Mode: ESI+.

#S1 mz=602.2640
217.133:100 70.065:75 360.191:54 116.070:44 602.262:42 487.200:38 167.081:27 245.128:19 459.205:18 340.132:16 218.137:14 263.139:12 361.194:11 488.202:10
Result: Ion C29H40N5O7S+, likely [M+H]+ of C29H39N5O7S; structure open. tR 6.4 min.
Candidates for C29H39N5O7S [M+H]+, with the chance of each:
- CSCCC(NC(=O)C1CCC(=O)N1)C(=O)N1CCCC1C(=O)NC(Cc1ccccc1)C(=O)N1CCCC1C(=O)O (in silico): 0.17
- none of these: 0.83
Peaks:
- m/z 602.262 C29H40N5O7S+ precursor
- m/z 263.139 C14H19N2O3+
- m/z 245.128 C14H17N2O2+
- m/z 217.133 C13H17N2O+
- m/z 167.081 C8H11N2O2+
- m/z 116.070 C5H10NO2+
- m/z 70.065 C4H8N+

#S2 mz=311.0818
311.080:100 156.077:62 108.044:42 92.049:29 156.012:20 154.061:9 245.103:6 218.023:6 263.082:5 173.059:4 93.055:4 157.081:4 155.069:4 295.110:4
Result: Neutral formula C12H14N4O4S ([M+H]+); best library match Sulfadimethoxine, SMILES COc1cc(NS(=O)(=O)c2ccc(N)cc2)nc(OC)n1. The isomer Sulfadoxine (COc1ncnc(NS(=O)(=O)c2ccc(N)cc2)c1OC) fits about as well. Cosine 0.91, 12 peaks. tR 6.1 min.
Peaks:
- m/z 311.080 C12H15N4O4S+ precursor
- m/z 245.103 C12H13N4O2+ loss of H2O2S
- m/z 218.023 C6H8N3O4S+ loss of C6H7N
- m/z 156.077 C6H10N3O2+
- m/z 156.012 C6H6NO2S+
- m/z 154.061 C6H8N3O2+
- m/z 108.044 C6H6NO+
- m/z 93.055 C3H9O3+
- m/z 92.049 C6H6N+

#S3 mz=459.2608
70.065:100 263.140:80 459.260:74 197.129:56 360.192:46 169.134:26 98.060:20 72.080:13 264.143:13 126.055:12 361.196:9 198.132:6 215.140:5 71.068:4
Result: Ion C24H35N4O5+, likely [M+H]+ of C24H34N4O5; structure open. tR 4.2 min.
Candidates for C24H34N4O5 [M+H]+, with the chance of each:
- CC(C)C(N)C(=O)N1CCCC1C(=O)N1CCCC1C(=O)NC(Cc1ccccc1)C(=O)O (in silico): 0.22
- none of these: 0.78
Peaks:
- m/z 360.192 C19H26N3O4+ loss of C5H9NO
- m/z 263.140 C14H19N2O3+
- m/z 215.140 C10H19N2O3+
- m/z 197.129 C10H17N2O2+
- m/z 169.134 C9H17N2O+
- m/z 126.055 C6H8NO2+
- m/z 98.060 C5H8NO+
- m/z 72.080 C4H10N+
- m/z 70.065 C4H8N+

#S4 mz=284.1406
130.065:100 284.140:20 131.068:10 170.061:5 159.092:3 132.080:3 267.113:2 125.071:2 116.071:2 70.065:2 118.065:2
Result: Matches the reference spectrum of cyclo(L-Trp-L-Pro). Formula C16H17N3O2, ion [M+H]+, structure O=C1NC(Cc2c[nH]c3ccccc23)C(=O)N2CCCC12. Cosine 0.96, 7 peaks. tR 4.9 min.
Peaks:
- m/z 284.140 C16H18N3O2+ precursor
- m/z 170.061 C11H8NO+
- m/z 159.092 C10H11N2+ tryptophan immonium
- m/z 132.080 C9H10N+
- m/z 130.065 C9H8N+ indolylmethyl (quinolinium)
- m/z 125.071 C6H9N2O+
- m/z 118.065 C8H8N+

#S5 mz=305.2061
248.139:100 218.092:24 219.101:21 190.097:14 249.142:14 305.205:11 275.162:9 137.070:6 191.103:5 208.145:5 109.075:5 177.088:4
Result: Not annotated. tR 8.7 min.

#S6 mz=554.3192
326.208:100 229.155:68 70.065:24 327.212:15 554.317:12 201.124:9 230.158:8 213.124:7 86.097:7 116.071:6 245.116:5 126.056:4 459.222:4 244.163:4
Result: Ion C26H44N5O8+, likely [M+H]+ of C26H43N5O8; structure open. Class: Polypeptides. tR 5.0 min.
Candidates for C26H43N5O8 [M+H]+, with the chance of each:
- CCC(C)C(NC(=O)C1CCCN1C(=O)C1CCCN1C(=O)C(NC(=O)C(N)CC(=O)O)C(C)CC)C(=O)O (in silico): 0.08
- CCC(C)C(NC(=O)C(N)CC(=O)O)C(=O)N1CCCC1C(=O)N1CCCC1C(=O)NC(CC(C)C)C(=O)O (in silico): 0.03
- none of these: 0.89
Peaks:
- m/z 554.317 C26H44N5O8+ precursor
- m/z 459.222 C23H31N4O6+ loss of C3H13NO2
- m/z 326.208 C16H28N3O4+
- m/z 229.155 C11H21N2O3+
- m/z 213.124 C10H17N2O3+
- m/z 201.124 C9H17N2O3+
- m/z 126.056 C6H8NO2+
- m/z 116.071 C5H10NO2+
- m/z 86.097 C5H12N+
- m/z 70.065 C4H8N+

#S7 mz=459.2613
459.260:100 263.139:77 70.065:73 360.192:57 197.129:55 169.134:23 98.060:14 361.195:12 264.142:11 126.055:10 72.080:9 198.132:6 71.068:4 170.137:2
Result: Ion C24H35N4O5+, likely [M+H]+ of C24H34N4O5; structure open. tR 4.7 min.
Candidates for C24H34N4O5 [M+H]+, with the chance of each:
- CC(C)C(N)C(=O)N1CCCC1C(=O)N1CCCC1C(=O)NC(Cc1ccccc1)C(=O)O (in silico): 0.22
- none of these: 0.78
Peaks:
- m/z 459.260 C24H35N4O5+ precursor
- m/z 360.192 C19H26N3O4+ loss of C5H9NO
- m/z 263.139 C14H19N2O3+
- m/z 197.129 C10H17N2O2+
- m/z 169.134 C9H17N2O+
- m/z 126.055 C6H8NO2+
- m/z 98.060 C5H8NO+
- m/z 72.080 C4H10N+
- m/z 70.065 C4H8N+

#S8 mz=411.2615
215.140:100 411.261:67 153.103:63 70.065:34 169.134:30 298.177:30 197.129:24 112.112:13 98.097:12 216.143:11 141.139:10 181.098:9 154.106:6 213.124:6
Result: Ion C20H35N4O5+, likely [M+H]+ of C20H34N4O5; structure open. tR 4.1 min.
Peaks:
- m/z 411.261 C20H35N4O5+ precursor
- m/z 298.177 C14H24N3O4+
- m/z 215.140 C10H19N2O3+
- m/z 213.124 C10H17N2O3+
- m/z 197.129 C10H17N2O2+
- m/z 181.098 C9H13N2O2+
- m/z 169.134 C9H17N2O+
- m/z 153.103 C8H13N2O+
- m/z 141.139 C8H17N2+
- m/z 112.112 C7H14N+
- m/z 98.097 C6H12N+
- m/z 70.065 C4H8N+

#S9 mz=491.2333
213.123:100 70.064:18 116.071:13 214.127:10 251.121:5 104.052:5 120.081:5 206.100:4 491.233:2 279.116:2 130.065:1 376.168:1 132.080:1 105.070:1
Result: Ion formula C24H35N4O5S+; adduct and structure open. Class: Polypeptides. tR 6.0 min.
Peaks:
- m/z 491.233 C24H35N4O5S+ precursor
- m/z 251.121 C13H19N2OS+
- m/z 213.123 C10H17N2O3+
- m/z 206.100 C12H16NS+
- m/z 120.081 C8H10N+
- m/z 116.071 C5H10NO2+
- m/z 104.052 C4H10NS+
- m/z 70.064 C4H8N+

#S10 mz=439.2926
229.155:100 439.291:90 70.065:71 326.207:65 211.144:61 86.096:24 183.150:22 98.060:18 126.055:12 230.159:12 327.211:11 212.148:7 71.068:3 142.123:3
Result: Ion C22H39N4O5+, likely [M+H]+ of C22H38N4O5; structure open. Class: Polypeptides. tR 4.7 min.
Candidates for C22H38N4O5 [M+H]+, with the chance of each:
- CC(C)CC(N)C(=O)N1CCCC1C(=O)N1CCCC1C(=O)NC(CC(C)C)C(=O)O: 0.04
- CCC(C)C(NC(=O)C1CCCN1C(=O)C1CCCN1C(=O)C(N)CC(C)C)C(=O)O (in silico): 0.04
- CCC(C)C(N)C(=O)N1CCCC1C(=O)N1CCCC1C(=O)NC(C(=O)O)C(C)CC (in silico): 0.03
- CCC(C)C(N)C(=O)N1CCCC1C(=O)N1CCCC1C(=O)NC(CC(C)C)C(=O)O (in silico): 0.03
- none of these: 0.86
Peaks:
- m/z 439.291 C22H39N4O5+ precursor
- m/z 326.207 C16H28N3O4+
- m/z 229.155 C11H21N2O3+
- m/z 211.144 C11H19N2O2+
- m/z 183.150 C10H19N2O+
- m/z 126.055 C6H8NO2+
- m/z 98.060 C5H8NO+
- m/z 86.096 C5H12N+
- m/z 70.065 C4H8N+

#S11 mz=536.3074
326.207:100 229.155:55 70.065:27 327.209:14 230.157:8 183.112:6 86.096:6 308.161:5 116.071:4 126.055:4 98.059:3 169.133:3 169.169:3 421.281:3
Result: Ion C26H42N5O7+, likely [M+H]+ of C26H41N5O7; structure open. Class: Polypeptides. tR 6.2 min.
Candidates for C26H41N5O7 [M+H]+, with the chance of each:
- CC(C)CC(NC(=O)C1CCCN1C(=O)C1CCCN1C(=O)C(NC(=O)C1CCC(=O)N1)C(C)C)C(=O)O (in silico): 0.08
- CCC(C)C(NC(=O)C1CCCN1C(=O)C1CCCN1C(=O)C(NC(=O)C1CCC(=O)N1)C(C)C)C(=O)O (in silico): 0.05
- none of these: 0.87
Peaks:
- m/z 326.207 C16H28N3O4+
- m/z 308.161 C15H22N3O4+
- m/z 229.155 C11H21N2O3+
- m/z 183.112 C9H15N2O2+
- m/z 126.055 C6H8NO2+
- m/z 116.071 C5H10NO2+
- m/z 86.096 C5H12N+
- m/z 70.065 C4H8N+

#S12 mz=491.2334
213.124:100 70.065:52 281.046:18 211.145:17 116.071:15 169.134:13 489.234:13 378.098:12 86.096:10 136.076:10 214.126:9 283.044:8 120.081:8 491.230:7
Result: Ion C24H35N4O5S+, likely [M+H]+ of C24H34N4O5S; structure open. Class: Polypeptides. tR 5.3 min.
Candidates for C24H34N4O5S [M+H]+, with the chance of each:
- CSCCC(N)C(=O)NC(Cc1ccccc1)C(=O)N1CCCC1C(=O)N1CCCC1C(=O)O (in silico): 0.20
- none of these: 0.80
Peaks:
- m/z 491.230 C24H35N4O5S+ precursor
- m/z 378.098 C16H18N4O5S+•
- m/z 281.046 C11H11N3O4S+•
- m/z 213.124 C10H17N2O3+
- m/z 211.145 C11H19N2O2+
- m/z 169.134 C9H17N2O+
- m/z 136.076 C8H10NO+
- m/z 120.081 C8H10N+
- m/z 116.071 C5H10NO2+
- m/z 86.096 C5H12N+
- m/z 70.065 C4H8N+

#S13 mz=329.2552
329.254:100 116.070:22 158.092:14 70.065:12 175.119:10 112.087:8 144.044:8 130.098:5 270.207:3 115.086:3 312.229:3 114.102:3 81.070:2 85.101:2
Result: Level 3: C16H32N4O3 | [M+H]+ | C10:0 N-Acyl Arginine or isomer | CCCCCCCCCC(=O)NC(CCCN=C(N)N)C(=O)O. tR 7.4 min.
Peaks:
- m/z 329.254 C16H33N4O3+ precursor
- m/z 312.229 C16H30N3O3+ loss of NH3
- m/z 270.207 C15H28NO3+ loss of CH5N3
- m/z 175.119 C6H15N4O2+
- m/z 158.092 C6H12N3O2+
- m/z 130.098 C5H12N3O+
- m/z 116.070 C5H10NO2+
- m/z 115.086 C5H11N2O+
- m/z 114.102 C5H12N3+
- m/z 112.087 C5H10N3+
- m/z 85.101 C6H13+
- m/z 81.070 C6H9+
- m/z 70.065 C4H8N+

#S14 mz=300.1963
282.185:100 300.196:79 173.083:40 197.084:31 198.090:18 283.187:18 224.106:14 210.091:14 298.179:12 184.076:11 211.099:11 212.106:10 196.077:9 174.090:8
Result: Ion C19H26NO2+, likely [M+H]+ of C19H25NO2; structure open. Class: Quinolines and derivatives. tR 7.8 min.
Candidates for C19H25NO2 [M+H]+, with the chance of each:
- 1-hydroxy-3-methyl-2-[(E)-non-2-enyl]quinolin-4-one, CCCCCCC=CCc1c(C)c(=O)c2ccccc2n1O: 0.30
- 2-[(E)-1-hydroxynon-2-enyl]-3-methyl-1H-quinolin-4-one, CCCCCCC=CC(O)c1[nH]c2ccccc2c(=O)c1C: 0.12
- none of these: 0.58
Peaks:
- m/z 300.196 C19H26NO2+ precursor
- m/z 282.185 C19H24NO+ loss of H2O
- m/z 212.106 C14H14NO+ loss of C5H12O
- m/z 211.099 C14H13NO+•
- m/z 198.090 C13H12NO+
- m/z 197.084 C13H11NO+•
- m/z 184.076 C12H10NO+
- m/z 173.083 C11H11NO+•

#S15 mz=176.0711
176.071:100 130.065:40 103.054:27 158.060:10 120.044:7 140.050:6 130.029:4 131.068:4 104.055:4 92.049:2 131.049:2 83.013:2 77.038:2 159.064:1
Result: Ion C10H10NO2+, likely [M+H]+ of C10H9NO2; structure open. tR 4.6 min.
Candidates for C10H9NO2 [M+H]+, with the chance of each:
- 4-hydroxy-3-methyl-1H-quinolin-2-one, Cc1c(O)c2ccccc2[nH]c1=O: 0.35
- 7-hydroxy-8-methyl-1H-quinolin-2-one, Cc1c(O)ccc2ccc(=O)[nH]c12: 0.03
- none of these: 0.62
Peaks:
- m/z 176.071 C10H10NO2+ precursor
- m/z 158.060 C10H8NO+ loss of H2O
- m/z 140.050 C10H6N+ loss of 2 H2O
- m/z 131.049 C9H7O+ loss of CH3NO
- m/z 130.065 C9H8N+ loss of CH2O2
- m/z 120.044 C7H6NO+ loss of C3H4O
- m/z 103.054 C8H7+ loss of C2H3NO2
- m/z 92.049 C6H6N+ loss of C4H4O2
- m/z 83.013 C4H3O2+ loss of C6H7N

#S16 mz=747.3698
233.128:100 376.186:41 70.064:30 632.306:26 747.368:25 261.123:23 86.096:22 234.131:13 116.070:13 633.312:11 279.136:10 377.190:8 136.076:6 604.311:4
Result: Ion C39H51N6O9+, likely [M+H]+ of C39H50N6O9; structure open. Class: Polypeptides. tR 7.0 min.
Candidates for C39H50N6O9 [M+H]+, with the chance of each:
- CC(C)CC(NC(=O)C(Cc1ccccc1)NC(=O)C1CCC(=O)N1)C(=O)N1CCCC1C(=O)NC(Cc1ccc(O)cc1)C(=O)N1CCCC1C(=O)O (in silico): 0.16
- none of these: 0.84
Peaks:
- m/z 747.368 C39H51N6O9+ precursor
- m/z 633.312 C38H41N4O5+
- m/z 632.306 C34H42N5O7+
- m/z 604.311 C33H42N5O6+
- m/z 376.186 C19H26N3O5+
- m/z 261.123 C14H17N2O3+
- m/z 233.128 C13H17N2O2+
- m/z 136.076 C8H10NO+
- m/z 116.070 C5H10NO2+
- m/z 86.096 C5H12N+
- m/z 70.064 C4H8N+

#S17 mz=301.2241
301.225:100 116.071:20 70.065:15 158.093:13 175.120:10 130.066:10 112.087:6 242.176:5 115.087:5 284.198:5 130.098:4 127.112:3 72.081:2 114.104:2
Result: Level 3: C14H28N4O3 | [M+H]+ | CCCCCCCC(=O)NC(CCCN=C(N)N)C(=O)O or isomer. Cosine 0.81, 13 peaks. tR 5.5 min.
Peaks:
- m/z 301.225 C14H29N4O3+ precursor
- m/z 284.198 C14H26N3O3+ loss of NH3
- m/z 242.176 C13H24NO3+ loss of CH5N3
- m/z 158.093 C6H12N3O2+
- m/z 130.098 C5H12N3O+
- m/z 127.112 C8H15O+
- m/z 116.071 C5H10NO2+
- m/z 115.087 C5H11N2O+
- m/z 112.087 C5H10N3+
- m/z 72.081 C4H10N+
- m/z 70.065 C4H8N+

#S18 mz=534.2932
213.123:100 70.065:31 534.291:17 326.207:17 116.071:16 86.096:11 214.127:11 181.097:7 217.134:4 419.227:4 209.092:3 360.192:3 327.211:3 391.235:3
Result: Ion C26H40N5O7+, likely [M+H]+ of C26H39N5O7; structure open. tR 4.6 min.
Peaks:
- m/z 534.291 C26H40N5O7+ precursor
- m/z 326.207 C16H28N3O4+
- m/z 213.123 C10H17N2O3+
- m/z 181.097 C9H13N2O2+
- m/z 116.071 C5H10NO2+
- m/z 86.096 C5H12N+
- m/z 70.065 C4H8N+

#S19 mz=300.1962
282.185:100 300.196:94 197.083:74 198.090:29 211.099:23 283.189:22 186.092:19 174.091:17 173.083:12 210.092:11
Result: Ion C19H26NO2+, likely [M+H]+ of C19H25NO2; structure open. Class: Quinolines and derivatives. tR 8.6 min.
Candidates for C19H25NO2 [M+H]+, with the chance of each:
- 2-[(E)-1-hydroxynon-2-enyl]-3-methyl-1H-quinolin-4-one, CCCCCCC=CC(O)c1[nH]c2ccccc2c(=O)c1C: 0.33
- none of these: 0.67
Peaks:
- m/z 300.196 C19H26NO2+ precursor
- m/z 282.185 C19H24NO+ loss of H2O
- m/z 211.099 C14H13NO+•
- m/z 198.090 C13H12NO+
- m/z 197.083 C13H11NO+•
- m/z 186.092 C12H12NO+
- m/z 174.091 C11H12NO+
- m/z 173.083 C11H11NO+•

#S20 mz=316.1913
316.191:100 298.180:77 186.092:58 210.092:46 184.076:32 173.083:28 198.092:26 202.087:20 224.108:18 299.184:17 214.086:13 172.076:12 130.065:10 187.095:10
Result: Formula only (level 4): C19H25NO3, [M+H]+. tR 8.9 min.
Peaks:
- m/z 316.191 C19H26NO3+ precursor
- m/z 298.180 C19H24NO2+ loss of H2O
- m/z 214.086 C13H12NO2+
- m/z 202.087 C12H12NO2+
- m/z 198.092 C13H12NO+
- m/z 186.092 C12H12NO+
- m/z 184.076 C12H10NO+
- m/z 173.083 C11H11NO+•
- m/z 172.076 C11H10NO+
- m/z 130.065 C9H8N+

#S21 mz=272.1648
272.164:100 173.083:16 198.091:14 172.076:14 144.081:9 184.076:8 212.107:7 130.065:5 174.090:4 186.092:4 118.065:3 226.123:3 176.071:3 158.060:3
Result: Neutral formula C17H21NO2 ([M+H]+); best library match HMHQ-N-oxide:db, SMILES c1ccc2c(c1)c(O)c(C)c(CC=CCCCC)[n+]2[O-]. tR 9.2 min.
Peaks:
- m/z 272.164 C17H22NO2+ precursor
- m/z 226.123 C15H16NO+ loss of C2H6O
- m/z 212.107 C14H14NO+ loss of C3H8O
- m/z 198.091 C13H12NO+ loss of C4H10O
- m/z 186.092 C12H12NO+ loss of C5H10O
- m/z 184.076 C12H10NO+ loss of C5H12O
- m/z 176.071 C10H10NO2+ loss of C7H12
- m/z 173.083 C11H11NO+•
- m/z 172.076 C11H10NO+
- m/z 158.060 C10H8NO+
- m/z 144.081 C10H10N+
- m/z 130.065 C9H8N+
- m/z 118.065 C8H8N+

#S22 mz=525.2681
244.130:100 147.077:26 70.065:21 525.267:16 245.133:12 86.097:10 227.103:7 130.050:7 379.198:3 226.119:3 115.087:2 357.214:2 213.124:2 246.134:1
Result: Ion formula C23H37N6O8+; adduct and structure open. Class: Polypeptides. tR 3.8 min.
Peaks:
- m/z 525.267 C23H37N6O8+ precursor
- m/z 244.130 C10H18N3O4+
- m/z 147.077 C5H11N2O3+
- m/z 130.050 C5H8NO3+
- m/z 86.097 C5H12N+
- m/z 70.065 C4H8N+

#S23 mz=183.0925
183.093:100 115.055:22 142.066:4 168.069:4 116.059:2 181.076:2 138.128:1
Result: [M+H]+ of C12H10N2: Harman, Cc1nccc2c1[nH]c1ccccc12. Class: Harmala alkaloids. tR 4.0 min.
Candidates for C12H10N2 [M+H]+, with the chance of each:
- Harman, Cc1nccc2c1[nH]c1ccccc12: 0.92
- none of these: 0.08
Peaks:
- m/z 183.093 C12H11N2+ precursor
- m/z 168.069 C11H8N2+•
- m/z 142.066 C10H8N+ loss of C2H3N
- m/z 115.055 C9H7+ loss of C3H4N2

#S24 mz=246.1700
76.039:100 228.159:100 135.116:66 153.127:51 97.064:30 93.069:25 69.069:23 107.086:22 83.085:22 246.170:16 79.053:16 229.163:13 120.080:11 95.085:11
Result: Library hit: 3-hydroxydecanoyl glycine; C12H23NO4; [M+H]+; C(=O)(CC(O)CCCCCCC)NCC(=O)O. tR 7.2 min.
Peaks:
- m/z 246.170 C12H24NO4+ precursor
- m/z 228.159 C12H22NO3+ loss of H2O
- m/z 153.127 C10H17O+ loss of C2H7NO3
- m/z 135.116 C10H15+
- m/z 107.086 C8H11+
- m/z 97.064 C6H9O+
- m/z 95.085 C7H11+
- m/z 93.069 C7H9+
- m/z 83.085 C6H11+
- m/z 79.053 C6H7+
- m/z 76.039 C2H6NO2+
- m/z 69.069 C5H9+

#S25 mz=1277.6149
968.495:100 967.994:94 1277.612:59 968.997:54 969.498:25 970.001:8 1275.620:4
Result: Not annotated. tR 6.8 min.

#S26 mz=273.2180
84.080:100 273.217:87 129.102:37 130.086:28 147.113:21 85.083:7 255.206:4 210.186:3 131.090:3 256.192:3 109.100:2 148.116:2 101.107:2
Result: Neutral formula C14H28N2O3 ([M+H]+); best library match Lys-C8:0, SMILES CCCCCCCC(=O)NC(CCCCN)C(=O)O. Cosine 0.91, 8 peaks. tR 5.3 min.
Peaks:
- m/z 273.217 C14H29N2O3+ precursor
- m/z 210.186 C13H24NO+ loss of CH5NO2
- m/z 147.113 C6H15N2O2+
- m/z 130.086 C6H12NO2+
- m/z 129.102 C6H13N2O+
- m/z 109.100 C8H13+
- m/z 84.080 C5H10N+

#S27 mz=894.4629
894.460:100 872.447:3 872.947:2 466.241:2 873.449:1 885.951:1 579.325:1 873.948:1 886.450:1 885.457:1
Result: Unknown. tR 6.0 min.

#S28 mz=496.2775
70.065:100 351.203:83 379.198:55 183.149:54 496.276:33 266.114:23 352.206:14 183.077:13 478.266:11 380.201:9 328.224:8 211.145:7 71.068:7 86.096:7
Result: Ion C23H38N5O7+, likely [M+H]+ of C23H37N5O7; structure open. Class: Polypeptides. tR 4.8 min.
Candidates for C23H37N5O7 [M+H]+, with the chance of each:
- CCC(C)C(NC(=O)C1CCCN1C(=O)CNC(=O)C1CCC(=O)N1)C(=O)NC(C(=O)O)C(C)C (in silico): 0.08
- CC(C)CC(NC(=O)C1CCCN1C(=O)CNC(=O)C1CCC(=O)N1)C(=O)NC(C(=O)O)C(C)C (in silico): 0.06
- none of these: 0.86
Peaks:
- m/z 496.276 C23H38N5O7+ precursor
- m/z 478.266 C23H36N5O6+ loss of H2O
- m/z 379.198 C18H27N4O5+
- m/z 351.203 C17H27N4O4+
- m/z 328.224 C16H30N3O4+
- m/z 266.114 C12H16N3O4+
- m/z 211.145 C11H19N2O2+
- m/z 183.149 C10H19N2O+
- m/z 183.077 C8H11N2O3+
- m/z 86.096 C5H12N+
- m/z 70.065 C4H8N+

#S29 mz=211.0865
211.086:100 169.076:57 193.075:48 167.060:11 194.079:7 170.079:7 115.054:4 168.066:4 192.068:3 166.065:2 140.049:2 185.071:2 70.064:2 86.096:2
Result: Neutral formula C13H10N2O ([M+H]+); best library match 1-acetyl beta carboline, SMILES c1ccc2[nH]c3c(C(C)=O)nccc3c2c1. Class: Alkaloids and derivatives / Harmala alkaloids. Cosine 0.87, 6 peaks. tR 7.7 min.
Peaks:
- m/z 211.086 C13H11N2O+ precursor
- m/z 193.075 C13H9N2+ loss of H2O
- m/z 185.071 C11H9N2O+ loss of C2H2
- m/z 169.076 C11H9N2+ loss of C2H2O
- m/z 167.060 C11H7N2+ loss of C2H4O
- m/z 166.065 C12H8N+ loss of CH3NO

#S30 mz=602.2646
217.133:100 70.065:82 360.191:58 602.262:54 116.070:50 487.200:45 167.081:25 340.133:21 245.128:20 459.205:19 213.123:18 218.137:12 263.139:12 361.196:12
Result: Ion C29H40N5O7S+, likely [M+H]+ of C29H39N5O7S; structure open. Class: Polypeptides. tR 5.8 min.
Candidates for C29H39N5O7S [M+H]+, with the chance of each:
- CSCCC(NC(=O)C1CCC(=O)N1)C(=O)N1CCCC1C(=O)NC(Cc1ccccc1)C(=O)N1CCCC1C(=O)O (in silico): 0.17
- none of these: 0.83
Peaks:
- m/z 602.262 C29H40N5O7S+ precursor
- m/z 340.133 C15H22N3O4S+
- m/z 263.139 C14H19N2O3+
- m/z 245.128 C14H17N2O2+
- m/z 217.133 C13H17N2O+
- m/z 213.123 C10H17N2O3+
- m/z 167.081 C8H11N2O2+
- m/z 116.070 C5H10NO2+
- m/z 70.065 C4H8N+

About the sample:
Sample origin: Burkholderia thailandensis
MS platform: impact II
Preparation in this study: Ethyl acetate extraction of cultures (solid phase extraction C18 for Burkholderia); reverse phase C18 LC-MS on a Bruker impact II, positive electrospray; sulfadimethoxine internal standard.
Material: bacterial culture extract
Extract: ethyl acetate (100%)
